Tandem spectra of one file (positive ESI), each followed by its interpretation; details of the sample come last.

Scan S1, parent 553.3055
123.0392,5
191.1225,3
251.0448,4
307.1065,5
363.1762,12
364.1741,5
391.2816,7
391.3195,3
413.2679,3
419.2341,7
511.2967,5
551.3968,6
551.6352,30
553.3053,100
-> Unknown. It comes off at 588 s.

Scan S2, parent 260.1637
98.9763,12
107.0470,4
113.0335,5
114.0916,5 = C6H12NO+
115.0654,8
125.0968,5 = C8H13O+
130.0658,9 = C9H8N+
139.9988,5
149.0614,5
175.0619,49
176.0678,19
188.0674,5
190.0853,12 = C11H12NO2+ (C5H10 lost)
260.1630,100 = C16H22NO2+ precursor
-> Likely formula C16H21NO2 ([M+H]+, ion C16H22NO2+). It comes off at 461 s.
Structure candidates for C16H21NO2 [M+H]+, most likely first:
- 2-heptyl-3-hydroxy-4(1H)-Quinolone, CCCCCCCc1nc2ccccc2c(O)c1O, p=41%
- 2-heptan-2-yl-3-hydroxy-1H-quinolin-4-one, CCCCCC(C)c1[nH]c2ccccc2c(=O)c1O, p=4%
- other, p=55%

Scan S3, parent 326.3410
102.0926,1
116.1070,2 = C6H14NO+
168.1749,2 = C11H22N+
169.1780,1
172.2052,7 = C11H26N+
173.2089,1
184.2059,1
186.1847,29 = C11H24NO+
186.2211,7 = C12H28N+
187.1881,4
187.2259,3
228.2310,1 = C14H30NO+ (C7H14 lost)
284.2944,1
326.3408,100 = C21H44NO+ precursor
-> Likely formula C21H43NO ([M+H]+, ion C21H44NO+). It comes off at 599 s.
Structure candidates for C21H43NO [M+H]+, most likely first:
- N-decyl-N-methyldecanamide, CCCCCCCCCCN(C)C(=O)CCCCCCCCC, p=49%
- N-decylundecanamide, CCCCCCCCCCNC(=O)CCCCCCCCCC, p=19%
- other, p=32%

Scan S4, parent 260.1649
117.0703,4 = C9H9+
130.0668,4
133.0605,5
136.0719,3
145.1070,4
159.0668,4
175.0624,37
176.0668,7
187.1341,3
188.0703,9 = C11H10NO2+ (C5H12 lost)
260.1634,100 = C16H22NO2+ precursor
-> Likely formula C16H21NO2 ([M+H]+, ion C16H22NO2+). Likely class: Quinolines and derivatives. It comes off at 545 s.
Structure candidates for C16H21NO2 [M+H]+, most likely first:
- 2-heptyl-3-hydroxy-4(1H)-Quinolone, CCCCCCCc1nc2ccccc2c(O)c1O, p=41%
- 2-heptan-2-yl-3-hydroxy-1H-quinolin-4-one, CCCCCC(C)c1[nH]c2ccccc2c(=O)c1O, p=4%
- other, p=55%

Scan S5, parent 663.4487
383.1353,7
384.1404,4
439.2013,30 = C26H32O4P+
440.2029,10
495.2628,100 = C30H40O4P+
496.2664,32
497.2669,8
499.2901,4
551.3250,94 = C34H48O4P+
552.3286,29
607.3904,47 = C38H56O4P+ (C4H8 lost)
608.3954,20
609.3990,6
663.4476,19 = C42H64O4P+ precursor
-> Level 2: Tris(2,4-di-tert-butylphenyl)phosphate | C42H63O4P | [M+H]+ | c1c(C(C)(C)C)ccc(OP(=O)(Oc2ccc(C(C)(C)C)cc2C(C)(C)C)Oc2ccc(C(C)(C)C)cc2C(C)(C)C)c1C(C)(C)C. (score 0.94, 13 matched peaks). It comes off at 714 s.

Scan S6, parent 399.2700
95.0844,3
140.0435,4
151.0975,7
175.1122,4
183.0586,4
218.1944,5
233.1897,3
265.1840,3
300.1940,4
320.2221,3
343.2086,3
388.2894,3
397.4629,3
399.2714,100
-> Unknown. It comes off at 476 s.

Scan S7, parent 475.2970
147.1178,3
175.0184,1
251.0464,85 = C12H12O4P+
252.0500,12
253.0509,1
307.1092,100 = C16H20O4P+
308.1128,22
363.1714,97 = C20H28O4P+
364.1751,23
365.1799,3
419.2349,7 = C24H36O4P+ (C4H8 lost)
420.2373,2
-> Likely formula C28H43O4P ([M+H]+, ion C28H44O4P+). It comes off at 618 s.
Structure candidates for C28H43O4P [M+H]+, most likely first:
- bis(2,4-ditert-butylphenyl) hydrogen phosphate, CC(C)(C)c1ccc(OP(=O)(O)Oc2ccc(C(C)(C)C)cc2C(C)(C)C)c(C(C)(C)C)c1, p=30%
- bis(2,6-ditert-butylphenyl) hydrogen phosphate, CC(C)(C)c1cccc(C(C)(C)C)c1OP(=O)(O)Oc1c(C(C)(C)C)cccc1C(C)(C)C, p=7%
- CC(C)(C)CC(C)(C)c1ccc(OP(=O)(O)Oc2ccc(C(C)(C)CC(C)(C)C)cc2)cc1, p=4%
- bis(3,5-ditert-butylphenyl) hydrogen phosphate, CC(C)(C)c1cc(OP(=O)(O)Oc2cc(C(C)(C)C)cc(C(C)(C)C)c2)cc(C(C)(C)C)c1, p=3%
- other, p=56%

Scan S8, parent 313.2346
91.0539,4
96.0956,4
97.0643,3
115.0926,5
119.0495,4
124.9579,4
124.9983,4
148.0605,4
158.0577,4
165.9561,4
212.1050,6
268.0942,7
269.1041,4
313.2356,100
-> Not annotated. It comes off at 396 s.

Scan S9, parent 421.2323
141.0878,4 = C6H14NaO2+
141.1035,5
146.9822,53 = C2H5NaO4P+
149.0253,7
157.1269,3
161.0443,3
184.2122,4
203.0441,8 = C6H13NaO4P+
210.9693,3
221.0548,35 = C6H15NaO5P+
235.1574,3
321.1434,67 = C12H27NaO6P+
322.1502,9
421.2328,100 = C18H39NaO7P+ precursor
-> Likely formula C18H39O7P ([M+Na]+, ion C18H39NaO7P+). Likely class: Organic phosphoric acids and derivatives. It comes off at 412 s.
Structure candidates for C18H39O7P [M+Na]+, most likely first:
- Tri(butoxyethyl)phosphate, CCCCOCCOP(=O)(OCCOCCCC)OCCOCCCC, p=17%
- other, p=83%

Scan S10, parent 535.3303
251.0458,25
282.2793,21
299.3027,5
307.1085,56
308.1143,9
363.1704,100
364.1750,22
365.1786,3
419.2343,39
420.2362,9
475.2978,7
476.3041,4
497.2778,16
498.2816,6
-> No confident match or formula. It comes off at 622 s.

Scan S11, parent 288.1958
120.0477,3
144.0453,3 = C9H6NO+
159.0678,47
160.0718,10
160.0925,2
162.0542,16 = C9H8NO2+
163.0622,3
172.0753,13 = C11H10NO+
173.0812,4
175.0169,4
186.0916,21 = C12H12NO+
200.1100,5
270.1882,2
288.1950,100 = C18H26NO2+ precursor
-> Composition C18H26NO2+; not identified further. It comes off at 371 s.

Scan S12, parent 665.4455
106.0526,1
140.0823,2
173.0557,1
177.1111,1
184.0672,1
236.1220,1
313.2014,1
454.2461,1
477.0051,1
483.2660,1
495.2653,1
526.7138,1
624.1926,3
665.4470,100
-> No confident match or formula. It comes off at 389 s.

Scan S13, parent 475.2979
147.1141,2
251.0467,97
252.0502,14
253.0543,3
307.1095,100 = C16H20O4P+
308.1152,15
309.1144,3
363.1716,93 = C20H28O4P+
364.1762,19
365.1802,4
419.2347,13 = C24H36O4P+ (C4H8 lost)
420.2368,8
473.2407,1
475.3001,2 = C28H44O4P+ precursor
-> Likely formula C28H43O4P ([M+H]+, ion C28H44O4P+). Likely class: Organic phosphoric acids and derivatives. It comes off at 604 s.
Structure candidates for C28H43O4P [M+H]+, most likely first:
- bis(2,4-ditert-butylphenyl) hydrogen phosphate, CC(C)(C)c1ccc(OP(=O)(O)Oc2ccc(C(C)(C)C)cc2C(C)(C)C)c(C(C)(C)C)c1, p=30%
- bis(2,6-ditert-butylphenyl) hydrogen phosphate, CC(C)(C)c1cccc(C(C)(C)C)c1OP(=O)(O)Oc1c(C(C)(C)C)cccc1C(C)(C)C, p=7%
- CC(C)(C)CC(C)(C)c1ccc(OP(=O)(O)Oc2ccc(C(C)(C)CC(C)(C)C)cc2)cc1, p=4%
- bis(3,5-ditert-butylphenyl) hydrogen phosphate, CC(C)(C)c1cc(OP(=O)(O)Oc2cc(C(C)(C)C)cc(C(C)(C)C)c2)cc(C(C)(C)C)c1, p=3%
- other, p=56%

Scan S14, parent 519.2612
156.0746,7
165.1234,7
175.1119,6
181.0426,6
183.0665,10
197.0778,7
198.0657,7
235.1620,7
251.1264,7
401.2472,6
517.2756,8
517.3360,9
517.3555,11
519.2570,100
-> Unassigned. It comes off at 683 s.

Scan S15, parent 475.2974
175.0143,2
251.0466,80
252.0498,13
253.0488,2
269.0623,1
307.1087,100 = C16H20O4P+
308.1131,14
309.1147,2
325.1201,1
363.1725,84 = C20H28O4P+
364.1760,21
365.1777,3
419.2357,11 = C24H36O4P+ (C4H8 lost)
420.2379,3
-> Likely formula C28H43O4P ([M+H]+, ion C28H44O4P+). Likely class: Organic phosphoric acids and derivatives. It comes off at 615 s.
Structure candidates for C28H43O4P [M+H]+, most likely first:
- bis(2,4-ditert-butylphenyl) hydrogen phosphate, CC(C)(C)c1ccc(OP(=O)(O)Oc2ccc(C(C)(C)C)cc2C(C)(C)C)c(C(C)(C)C)c1, p=30%
- bis(2,6-ditert-butylphenyl) hydrogen phosphate, CC(C)(C)c1cccc(C(C)(C)C)c1OP(=O)(O)Oc1c(C(C)(C)C)cccc1C(C)(C)C, p=7%
- CC(C)(C)CC(C)(C)c1ccc(OP(=O)(O)Oc2ccc(C(C)(C)CC(C)(C)C)cc2)cc1, p=4%
- bis(3,5-ditert-butylphenyl) hydrogen phosphate, CC(C)(C)c1cc(OP(=O)(O)Oc2cc(C(C)(C)C)cc(C(C)(C)C)c2)cc(C(C)(C)C)c1, p=3%
- other, p=56%

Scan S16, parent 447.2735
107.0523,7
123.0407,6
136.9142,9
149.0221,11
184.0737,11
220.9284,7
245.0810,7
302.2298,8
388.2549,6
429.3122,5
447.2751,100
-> No annotation. It comes off at 485 s.

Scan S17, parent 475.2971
91.0559,1
175.0156,2
251.0464,97 = C12H12O4P+
252.0516,11
253.0587,1
307.1092,100 = C16H20O4P+
308.1129,18
362.2363,1
363.1722,94 = C20H28O4P+
364.1755,20
365.1781,4
419.2329,10 = C24H36O4P+ (C4H8 lost)
420.2382,4
475.2934,2 = C28H44O4P+ precursor
-> Likely formula C28H43O4P ([M+H]+, ion C28H44O4P+). It comes off at 617 s.
Structure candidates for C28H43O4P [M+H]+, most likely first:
- bis(2,4-ditert-butylphenyl) hydrogen phosphate, CC(C)(C)c1ccc(OP(=O)(O)Oc2ccc(C(C)(C)C)cc2C(C)(C)C)c(C(C)(C)C)c1, p=30%
- bis(2,6-ditert-butylphenyl) hydrogen phosphate, CC(C)(C)c1cccc(C(C)(C)C)c1OP(=O)(O)Oc1c(C(C)(C)C)cccc1C(C)(C)C, p=7%
- CC(C)(C)CC(C)(C)c1ccc(OP(=O)(O)Oc2ccc(C(C)(C)CC(C)(C)C)cc2)cc1, p=4%
- bis(3,5-ditert-butylphenyl) hydrogen phosphate, CC(C)(C)c1cc(OP(=O)(O)Oc2cc(C(C)(C)C)cc(C(C)(C)C)c2)cc(C(C)(C)C)c1, p=3%
- other, p=56%

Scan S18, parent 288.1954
67.0554,2 = C5H7+
125.9611,2
144.0439,6 = C9H6NO+
159.0683,48
160.0787,4
162.0570,8
172.0758,16 = C11H10NO+
175.0138,2
176.0755,2
186.0906,11 = C12H12NO+
198.0480,2
214.1214,3 = C14H16NO+ (C4H10O lost)
260.1989,3 = C17H26NO+ (CO lost)
288.1949,100 = C18H26NO2+ precursor
-> Composition C18H26NO2+; not identified further. It comes off at 370 s.

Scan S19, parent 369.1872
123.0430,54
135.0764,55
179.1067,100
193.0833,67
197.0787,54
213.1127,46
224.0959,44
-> Unassigned. It comes off at 667 s.

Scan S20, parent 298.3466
58.0685,2
98.9751,4
129.0989,3
151.0823,3
156.1749,3 = C10H22N+
158.1902,16 = C10H24N+
159.0049,3
159.1143,3
161.1402,3
186.2203,19 = C12H28N+
187.2251,5
188.1977,2
215.8982,2
298.3461,100 = C20H44N+ precursor
-> Composition C20H44N+; not identified further. It comes off at 375 s.

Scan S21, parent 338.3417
69.0712,40
81.0702,37 = C6H9+
83.0864,68 = C6H11+
95.0861,90 = C7H11+
97.1018,100 = C7H13+
107.0869,53
109.1021,35 = C8H13+
111.1179,40 = C8H15+
121.1008,41 = C9H13+
125.0971,40 = C8H13O+
135.1172,41 = C10H15+
149.1329,41 = C11H17+
303.3050,39 = C22H39+ (H2O + NH3 lost)
338.3420,81 = C22H44NO+ precursor
-> Lipid FA 22:1 amide (C22H43NO, [M+H]+), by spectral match. It comes off at 594 s.

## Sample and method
Mass spectrometer: impact
Preparation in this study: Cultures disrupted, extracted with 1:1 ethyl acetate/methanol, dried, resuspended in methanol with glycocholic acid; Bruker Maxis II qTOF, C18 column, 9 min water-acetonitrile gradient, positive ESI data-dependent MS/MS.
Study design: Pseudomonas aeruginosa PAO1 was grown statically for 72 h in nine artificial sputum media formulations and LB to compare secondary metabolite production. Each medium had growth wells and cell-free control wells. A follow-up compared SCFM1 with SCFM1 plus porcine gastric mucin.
Time: 72 h
Setting: static 24-well plate, 37 C
Run type: medium control
Medium: LB
Data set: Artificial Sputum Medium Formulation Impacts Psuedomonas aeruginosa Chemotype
